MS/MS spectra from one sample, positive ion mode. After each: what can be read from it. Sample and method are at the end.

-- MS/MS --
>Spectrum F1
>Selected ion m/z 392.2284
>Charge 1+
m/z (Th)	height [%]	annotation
357.1910	8	C18H29O7+
247.1544	2
230.1472	13
229.1439	100	C12H21O4+
216.1318	3
215.1282	24	C11H19O4+
211.1331	2
201.1124	2
167.0342	3
161.0812	5	C7H13O4+
150.0270	4
149.0236	28	C8H5O3+
147.0654	2
143.0706	21	C7H11O3+
129.0548	5	C6H9O3+
125.0599	8	C7H9O2+
111.0443	6	C6H7O2+
101.0599	2
97.0649	2
79.0545	1
71.0859	3
69.0703	11	C5H9+
Interpretation: Likely formula C18H30O8 ([M+NH4]+, ion C18H34NO8+). Class: Carboxylic acids and derivatives. RT = 3.8 min.
Candidates for C18H30O8 [M+NH4]+, with the chance of each: 17% CC(C)(COC(=O)CCCCCC(=O)O)COC(=O)CCCCC(=O)O (in silico); 3% CC(CCOC(=O)CCCCC(=O)O)CCOC(=O)CCCCC(=O)O; 80% none of these

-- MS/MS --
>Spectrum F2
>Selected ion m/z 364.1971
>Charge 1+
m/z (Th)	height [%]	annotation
233.1387	4
216.1315	11
215.1282	100	C11H19O4+
202.1159	2
201.1123	16	C10H17O4+
175.0966	1
173.0811	3
159.1018	1
157.0864	1
147.0654	5	C6H11O4+
141.0911	3
137.0962	1
129.0548	11	C6H9O3+
123.0807	2
115.0391	6	C5H7O3+
111.0443	12	C6H7O2+
105.0911	2
101.0599	5	C5H9O2+
87.0443	3
83.0857	1
69.0703	9	C5H9+
55.0548	1
Interpretation: Likely formula C16H26O8 ([M+NH4]+, ion C16H30NO8+). Class: Carboxylic acids and derivatives. RT = 3.5 min

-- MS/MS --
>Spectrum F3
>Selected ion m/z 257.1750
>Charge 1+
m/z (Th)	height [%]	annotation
257.1750	100	C14H25O4+ (precursor)
239.1646	8	C14H23O3+
235.8708	10
225.8866	7
221.1541	7	C14H21O2+
207.8758	16
189.1123	33	C9H17O4+
175.1486	5	C13H19+
171.1018	18	C9H15O3+
153.0913	5	C9H13O2+
135.0807	5	C9H11O+
125.0963	51	C8H13O+
119.0857	4	C9H11+
107.0856	12	C8H11+
97.1013	47	C7H13+
93.0700	5	C7H9+
83.0858	13	C6H11+
81.0701	6	C6H9+
79.0545	4	C6H7+
69.0703	75	C5H9+
67.0547	7	C5H7+
55.0548	14	C4H7+
Interpretation: Likely formula C14H24O4 ([M+H]+, ion C14H25O4+). RT = 4.1 min.
Candidates for C14H24O4 [M+H]+, with the chance of each: 30% 1,7-dioxacyclohexadecane-8,16-dione, O=C1CCCCCCCC(=O)OCCCCCO1; 24% 3,3-dimethyl-1,5-dioxacyclotetradecane-6,14-dione, CC1(C)COC(=O)CCCCCCCC(=O)OC1; 46% none of these

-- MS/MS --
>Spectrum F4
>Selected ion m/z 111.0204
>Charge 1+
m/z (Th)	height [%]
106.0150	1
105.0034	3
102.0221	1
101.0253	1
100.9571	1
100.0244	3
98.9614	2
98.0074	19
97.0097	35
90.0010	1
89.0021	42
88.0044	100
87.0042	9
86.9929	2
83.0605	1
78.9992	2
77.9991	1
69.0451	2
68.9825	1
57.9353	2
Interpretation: Unknown. RT = 4.3 min

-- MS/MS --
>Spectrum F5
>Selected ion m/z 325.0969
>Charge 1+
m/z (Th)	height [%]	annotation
325.0968	84	C13H17N4O4S+ (precursor)
297.0653	16	C11H13N4O4S+
274.0528	5
259.1193	5	C13H15N4O2+
232.0390	6	C7H10N3O4S+
231.0880	10	C11H11N4O2+
230.8689	7
170.0928	28	C7H12N3O2+
157.0151	6
156.0115	100	C6H6NO2S+
142.0614	40	C5H8N3O2+
132.9708	4	C2HN2O3S+
118.0704	5
108.0445	27	C6H6NO+
103.0056	3
92.0496	15	C6H6N+
90.1048	3
68.0499	5	C4H6N+
55.9175	3
Interpretation: Likely formula C13H16N4O4S ([M+H]+, ion C13H17N4O4S+). Class: Benzene and substituted derivatives. RT = 3.6 min.
Candidates for C13H16N4O4S [M+H]+, with the chance of each: 9% CCOc1nc(NS(=O)(=O)c2ccc(N)cc2)cc(OC)n1 (in silico); 5% CCOc1cc(NS(=O)(=O)c2ccc(N)cc2)nc(OC)n1 (in silico); 3% CCOc1cc(OC)nc(NS(=O)(=O)c2ccc(N)cc2)n1 (in silico); 83% none of these

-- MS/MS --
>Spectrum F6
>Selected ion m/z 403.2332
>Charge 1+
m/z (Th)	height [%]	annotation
385.2226	5	C20H33O7+
258.1785	16
257.1751	100	C14H25O4+
239.1645	2
221.1539	3
216.1315	2
215.1282	17	C11H19O4+
190.1155	2
189.1124	15	C9H17O4+
171.1018	11	C9H15O3+
147.0655	2
143.1069	2
135.0807	2
129.0547	5	C6H9O3+
125.0963	17	C8H13O+
111.0443	8	C6H7O2+
107.0857	3
101.0599	4	C5H9O2+
97.1013	11	C7H13+
83.0857	2
69.0703	18	C5H9+
55.0548	3
Interpretation: Likely formula C20H34O8 ([M+H]+, ion C20H35O8+). RT = 4.3 min.
Candidates for C20H34O8 [M+H]+, with the chance of each: 18% CC(C)(COC(=O)CCCCCCCC(=O)O)COC(=O)CCCCC(=O)O (in silico); 82% none of these

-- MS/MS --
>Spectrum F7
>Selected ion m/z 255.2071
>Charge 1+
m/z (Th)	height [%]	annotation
255.2070	86	C14H27N2O2+ (precursor)
238.1805	12	C14H24NO2+
225.1965	58	C13H25N2O+
182.1905	9	C12H24N+
169.1335	8	C9H17N2O+
166.1673	10
165.1640	100	C12H21+
149.0599	23
141.1025	25	C7H13N2O+
137.1327	12	C10H17+
123.1170	37	C9H15+
123.0807	9	C8H11O+
121.1013	12	C9H13+
109.1014	46	C8H13+
105.0337	9	C7H5O+
95.0857	34	C7H11+
83.0857	7	C6H11+
81.0702	24	C6H9+
73.0400	9	C2H5N2O+
69.0703	9	C5H9+
61.0402	11
57.0704	9	C4H9+
Interpretation: Composition C14H27N2O2+; not identified further. RT = 3.5 min

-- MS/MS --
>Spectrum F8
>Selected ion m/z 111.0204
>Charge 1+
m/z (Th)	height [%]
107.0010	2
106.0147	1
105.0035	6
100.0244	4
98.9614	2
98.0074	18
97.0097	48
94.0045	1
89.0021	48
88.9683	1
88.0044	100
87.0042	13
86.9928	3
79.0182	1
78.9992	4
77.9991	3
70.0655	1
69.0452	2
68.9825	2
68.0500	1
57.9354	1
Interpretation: No annotation. RT = 3.9 min

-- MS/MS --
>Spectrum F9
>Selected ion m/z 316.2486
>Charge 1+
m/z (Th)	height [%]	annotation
316.2487	45	C17H34NO4+ (precursor)
276.8730	2
269.8976	1
258.1782	1
257.1752	10	C14H25O4+
208.8838	2
155.1433	4
150.0632	9
149.0601	17	C9H9O2+
144.1020	2
123.0808	1
121.1018	1
105.0336	3
95.0857	3
91.8932	2
91.8901	4
86.0321	4
85.0286	100	C4H5O2+
81.0702	2
71.0858	2
60.0813	10	C3H10N+
57.0341	1
Interpretation: Fragments are those of a acylcarnitine. Mass fits CAR 10:0, C17H33NO4, as [M+H]+. RT = 3.9 min

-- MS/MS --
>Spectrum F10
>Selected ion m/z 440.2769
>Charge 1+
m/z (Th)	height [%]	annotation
440.2777	8	C20H43NO7P+ (precursor)
422.2681	4	C20H41NO6P+
257.2112	4
185.0768	6
184.0736	96	C5H15NO4P+
133.0863	1
125.0000	5	C2H6O4P+
105.1105	4
104.1071	100	C5H14NO+
91.8906	2
89.0599	2
86.0966	18	C5H12N+
60.0813	6	C3H10N+
Interpretation: Level 3: LPC 12:0 | C20H42NO7P | [M+H]+. RT = 4.2 min

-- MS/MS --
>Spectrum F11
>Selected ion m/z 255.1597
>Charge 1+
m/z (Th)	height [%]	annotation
255.1595	100	C14H23O4+ (precursor)
237.1489	46	C14H21O3+
219.1383	40	C14H19O2+
213.9226	9
209.1539	81	C13H21O2+
191.1432	12	C13H19O+
167.1070	9	C10H15O2+
163.1485	10	C12H19+
163.0756	9
153.0912	22	C9H13O2+
149.0599	11
139.0757	12	C8H11O2+
137.0962	11	C9H13O+
135.1169	10	C10H15+
123.0806	10	C8H11O+
121.1015	14	C9H13+
109.1014	13	C8H13+
107.0858	17	C8H11+
95.0857	19	C7H11+
93.0700	17	C7H9+
81.0701	10	C6H9+
69.0702	10	C5H9+
Interpretation: Likely formula C14H22O4 ([M+H]+, ion C14H23O4+). RT = 3.9 min.
Candidates for C14H22O4 [M+H]+, with the chance of each: 19% 4-methyl-2-octyl-5-oxo-2H-furan-3-carboxylic acid, CCCCCCCCC1OC(=O)C(C)=C1C(=O)O; 81% none of these

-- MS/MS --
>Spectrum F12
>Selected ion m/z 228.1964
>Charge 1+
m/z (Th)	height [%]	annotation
193.1589	34	C13H21O+
186.9565	22
175.1484	87	C13H19+
163.9652	80
163.9405	55
145.9548	37
133.1013	26	C10H13+
128.9509	24
125.0963	35	C8H13O+
119.9754	52
119.0857	21	C9H11+
117.9597	24
116.9520	51
109.1014	64	C8H13+
97.1014	61	C7H13+
97.0651	19	C6H9O+
95.0857	100	C7H11+
83.0858	62	C6H11+
81.0702	51	C6H9+
69.0703	26	C5H9+
67.0547	40	C5H7+
55.0548	31	C4H7+
Interpretation: Composition C13H26NO2+; not identified further. RT = 3.9 min

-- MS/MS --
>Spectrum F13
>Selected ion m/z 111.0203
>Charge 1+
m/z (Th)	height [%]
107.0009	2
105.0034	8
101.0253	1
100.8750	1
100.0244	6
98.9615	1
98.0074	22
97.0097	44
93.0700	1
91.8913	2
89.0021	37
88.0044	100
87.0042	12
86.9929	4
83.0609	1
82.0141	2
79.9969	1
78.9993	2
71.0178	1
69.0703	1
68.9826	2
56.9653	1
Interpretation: Not annotated. RT = 3.7 min

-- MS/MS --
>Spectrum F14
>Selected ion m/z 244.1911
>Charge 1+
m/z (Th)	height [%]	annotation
229.1263	4
227.1840	17
226.1805	100	C13H24NO2+
208.1700	16	C13H22NO+
181.1780	6
181.1588	6	C12H21O+
180.1749	29	C12H22N+
173.1327	5	C13H17+
163.1484	14	C12H19+
123.1170	4	C9H15+
121.1014	7	C9H13+
111.0806	4
109.1014	4
107.0857	10	C8H11+
97.1013	4	C7H13+
95.0856	9	C7H11+
93.0701	4
83.0858	9	C6H11+
81.0701	9	C6H9+
69.0703	5	C5H9+
67.0546	7	C5H7+
55.0548	3
Interpretation: Likely formula C13H25NO3 ([M+H]+, ion C13H26NO3+). Class: Fatty Acyls. RT = 3.7 min.
Candidates for C13H25NO3 [M+H]+, with the chance of each: 21% 13-amino-13-oxotridecanoic acid, NC(=O)CCCCCCCCCCCC(=O)O (in silico); 79% none of these

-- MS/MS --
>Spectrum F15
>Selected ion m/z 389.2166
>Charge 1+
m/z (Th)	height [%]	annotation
371.2071	4	C19H31O7+
244.1628	12
243.1595	100	C13H23O4+
229.1438	6	C12H21O4+
225.1490	2
216.1313	2
215.1282	15	C11H19O4+
207.1380	2
176.1003	2
175.0967	19	C8H15O4+
157.0862	15	C8H13O3+
149.0236	18	C8H5O3+
139.0755	4
129.0913	2
129.0547	3
111.0806	10	C7H11O+
111.0443	7	C6H7O2+
101.0599	4
83.0858	13	C6H11+
71.0859	2
69.0703	18	C5H9+
55.0548	3
Interpretation: Likely formula C19H32O8 ([M+H]+, ion C19H33O8+). Class: Carboxylic acids and derivatives. RT = 4.0 min

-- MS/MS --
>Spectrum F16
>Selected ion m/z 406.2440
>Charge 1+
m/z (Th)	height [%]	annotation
372.2101	2
371.2069	9	C19H31O7+
261.1702	2
244.1628	15
243.1595	100	C13H23O4+
229.1438	11	C12H21O4+
225.1485	2
216.1315	2
215.1281	13	C11H19O4+
175.0967	16	C8H15O4+
157.0862	14	C8H13O3+
147.0654	2
143.0705	4
139.0758	2
129.0548	5	C6H9O3+
125.0600	2
111.0806	6	C7H11O+
111.0442	6	C6H7O2+
101.0600	2
83.0858	9	C6H11+
69.0703	16	C5H9+
55.0548	2
Interpretation: Likely formula C19H32O8 ([M+NH4]+, ion C19H36NO8+). Class: Carboxylic acids and derivatives. RT = 4.0 min

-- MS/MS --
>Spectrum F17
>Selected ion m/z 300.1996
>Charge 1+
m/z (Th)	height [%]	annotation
283.1731	54	C16H27O2S+
224.8986	18
206.8881	21
205.1591	21	C14H21O+
164.1517	15
163.1483	100	C12H19+
161.1325	28	C12H17+
153.0910	16	C9H13O2+
149.0963	17	C10H13O+
135.0805	17	C9H11O+
123.1169	18	C9H15+
121.1013	34	C9H13+
109.1014	21	C8H13+
107.0856	36	C8H11+
95.0858	32	C7H11+
93.0701	48	C7H9+
89.0598	21
83.0857	24	C6H11+
81.0701	36	C6H9+
79.0545	37	C6H7+
69.0703	26	C5H9+
67.0547	21	C5H7+
Interpretation: Composition C16H30NO2S+; not identified further. RT = 4.0 min

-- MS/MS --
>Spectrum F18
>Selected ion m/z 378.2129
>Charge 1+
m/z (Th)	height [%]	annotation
315.1168	3
230.1470	12
229.1438	84	C12H21O4+
216.1314	12
215.1282	100	C11H19O4+
202.0322	12
201.1124	9	C10H17O4+
187.0966	11	C9H15O4+
175.0968	2
161.0810	4
147.0654	5	C6H11O4+
143.0705	20	C7H11O3+
140.1071	2
129.0546	8	C6H9O3+
125.0599	5	C7H9O2+
115.0392	4	C5H7O3+
111.0806	3
111.0442	14	C6H7O2+
101.0598	6	C5H9O2+
87.0442	3
83.0857	3
69.0703	16	C5H9+
Interpretation: Likely formula C17H28O8 ([M+NH4]+, ion C17H32NO8+). Class: Carboxylic acids and derivatives. RT = 3.7 min.
Candidates for C17H28O8 [M+NH4]+, with the chance of each: 30% CC(C)(COC(=O)CCCCC(=O)O)COC(=O)CCCCC(=O)O; 5% 6-[3-(5-carboxypentanoyloxy)pentoxy]-6-oxohexanoic acid, CCC(CCOC(=O)CCCCC(=O)O)OC(=O)CCCCC(=O)O; 3% 6-[2-(5-carboxypentanoyloxy)pentoxy]-6-oxohexanoic acid, CCCC(COC(=O)CCCCC(=O)O)OC(=O)CCCCC(=O)O; 62% none of these

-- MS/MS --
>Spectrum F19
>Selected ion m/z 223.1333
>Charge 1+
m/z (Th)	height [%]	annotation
200.9725	30
177.9566	22
177.1274	14	C12H17O+
165.0548	31	C9H9O3+
164.1150	10
163.1119	100	C11H15O+
159.9460	10
159.1170	10	C12H15+
156.9827	17
155.9748	38
149.1326	12	C11H17+
141.9587	19
140.9619	10
137.9644	18
135.1171	13	C10H15+
121.0650	17	C8H9O+
119.0493	10	C8H7O+
113.9639	16
95.0855	14	C7H11+
93.0700	26	C7H9+
79.0545	14	C6H7+
58.0657	22
Interpretation: Composition C13H19O3+; not identified further. RT = 3.5 min.
Candidates for C13H18O3 [M+H]+, with the chance of each: 13% COC(=O)C12CCCCC1=CC(=O)CC2C; 4% C=C1CCCCC2(C(=O)OC)CCC1C2=O; 83% none of these

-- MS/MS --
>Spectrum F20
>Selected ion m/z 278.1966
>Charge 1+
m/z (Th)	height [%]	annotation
261.1701	7	C13H25O5+
244.1627	14
243.1594	100	C13H23O4+
225.1489	6	C13H21O3+
213.9232	2
207.1383	4	C13H19O2+
203.1280	3
176.1001	6
175.0967	76	C8H15O4+
158.0895	4
157.0862	43
157.0497	4
149.0235	2
139.1120	4	C9H15O+
139.0755	7	C8H11O2+
129.0912	6	C7H13O2+
121.1014	3
111.0806	21	C7H11O+
84.0891	2
83.0858	32	C6H11+
69.0703	18	C5H9+
55.0548	7	C4H7+
Interpretation: Likely formula C13H24O5 ([M+NH4]+, ion C13H28NO5+). Class: Hydroxy acids and derivatives. RT = 3.5 min.
Candidates for C13H24O5 [M+NH4]+, with the chance of each: 17% CC(C)(CO)COC(=O)CCCCCCC(=O)O (in silico); 8% 8-(5-hydroxypentoxy)-8-oxooctanoic acid, O=C(O)CCCCCCC(=O)OCCCCCO; 75% none of these

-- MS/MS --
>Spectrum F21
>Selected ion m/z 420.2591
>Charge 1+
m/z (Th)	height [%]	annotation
386.2258	2
385.2226	15	C20H33O7+
258.1785	17
257.1750	100	C14H25O4+
244.1633	2
243.1595	13	C13H23O4+
239.1645	2
229.1438	8	C12H21O4+
215.1281	17	C11H19O4+
189.1124	19	C9H17O4+
175.0968	4	C8H15O4+
171.1018	10	C9H15O3+
157.0863	2
147.0654	3
143.0705	4
129.0548	6	C6H9O3+
125.0963	15	C8H13O+
111.0442	7	C6H7O2+
101.0598	3
97.1013	8	C7H13+
83.0857	4
69.0703	18	C5H9+
Interpretation: Likely formula C20H34O8 ([M+NH4]+, ion C20H38NO8+). RT = 4.2 min.
Candidates for C20H34O8 [M+NH4]+, with the chance of each: 21% CC(C)(COC(=O)CCCCCCCC(=O)O)COC(=O)CCCCC(=O)O (in silico); 79% none of these

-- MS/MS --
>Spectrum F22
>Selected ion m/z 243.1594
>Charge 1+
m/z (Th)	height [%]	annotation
243.1595	81	C13H23O4+ (precursor)
225.1489	10	C13H21O3+
207.1383	9	C13H19O2+
176.1001	7
175.0967	74	C8H15O4+
158.0896	3
157.0862	47	C8H13O3+
147.1170	4
139.1119	6	C9H15O+
139.0756	16	C8H11O2+
129.0912	10	C7H13O2+
121.1014	4
112.0840	3
111.0806	45	C7H11O+
109.0650	5	C7H9O+
93.0700	6	C7H9+
84.0891	6
83.0858	100	C6H11+
70.0736	4
69.0703	93	C5H9+
67.0546	4
55.0548	21	C4H7+
Interpretation: Composition C13H23O4+; not identified further. RT = 3.5 min

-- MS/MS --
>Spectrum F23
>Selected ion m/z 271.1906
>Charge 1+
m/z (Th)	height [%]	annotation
271.1908	100	C15H27O4+ (precursor)
254.1742	5
253.1803	7	C15H25O3+
235.1696	8	C15H23O2+
203.1280	42	C10H19O4+
185.1174	16	C10H17O3+
155.1433	8	C10H19O+
149.0964	6	C10H13O+
139.1120	53	C9H15O+
137.1327	15	C10H17+
121.1014	45	C9H13+
111.1171	7	C8H15+
107.0857	5	C8H11+
97.1013	9	C7H13+
97.0650	11	C6H9O+
95.0857	24	C7H11+
93.0700	15	C7H9+
81.0701	31	C6H9+
76.0396	12
70.0736	5
69.0703	84	C5H9+
67.0546	7	C5H7+
Interpretation: Composition C15H27O4+; not identified further. RT = 4.0 min

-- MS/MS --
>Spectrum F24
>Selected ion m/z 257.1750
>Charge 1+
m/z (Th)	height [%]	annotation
257.1750	100	C14H25O4+ (precursor)
239.1644	8	C14H23O3+
221.1539	8	C14H21O2+
190.1156	5
189.1123	43	C9H17O4+
171.1017	30	C9H15O3+
153.0912	6	C9H13O2+
135.0806	7	C9H11O+
126.0996	6
125.0963	65	C8H13O+
107.0856	15	C8H11+
98.1046	4
97.1013	60	C7H13+
93.0700	5	C7H9+
83.0857	17	C6H11+
81.0701	6	C6H9+
79.0545	5	C6H7+
70.0736	5
69.0703	87	C5H9+
69.0339	5	C4H5O+
67.0546	9	C5H7+
55.0548	16	C4H7+
Interpretation: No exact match. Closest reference: Azelaic acid, O=C(O)CCCCCCCC(=O)O ([M+H]+ 189.1121), shifted by +68.0626 (+C5H8). So [M+H]+ of C14H24O4. The scaffold is a hypothesis. RT = 3.7 min

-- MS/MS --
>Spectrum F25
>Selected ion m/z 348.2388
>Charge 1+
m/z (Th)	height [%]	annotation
313.2014	14	C17H29O5+
283.8764	4
190.1157	11
189.1124	100	C9H17O4+
175.0968	16	C8H15O4+
172.1051	4
171.1018	49	C9H15O3+
157.1226	4
157.0861	6	C8H13O3+
153.0915	7	C9H13O2+
143.1069	40	C8H15O2+
135.0804	6	C9H11O+
129.0913	5	C7H13O2+
126.0997	8
125.0963	75	C8H13O+
111.0806	6	C7H11O+
107.0857	10	C8H11+
98.1047	4
97.1014	48	C7H13+
83.0858	16	C6H11+
69.0339	5	C4H5O+
55.0548	7	C4H7+
Interpretation: Likely formula C17H30O6 ([M+NH4]+, ion C17H34NO6+). Class: Fatty Acyls. RT = 4.2 min

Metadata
Source: Mus musculus
Instrument: Q Exactive
Material: serum
Method: C18 positive mode DDA Q Exactive
Dataset: Maternal Infant Mouse Antibiotics
Keywords: antibiotics, milk
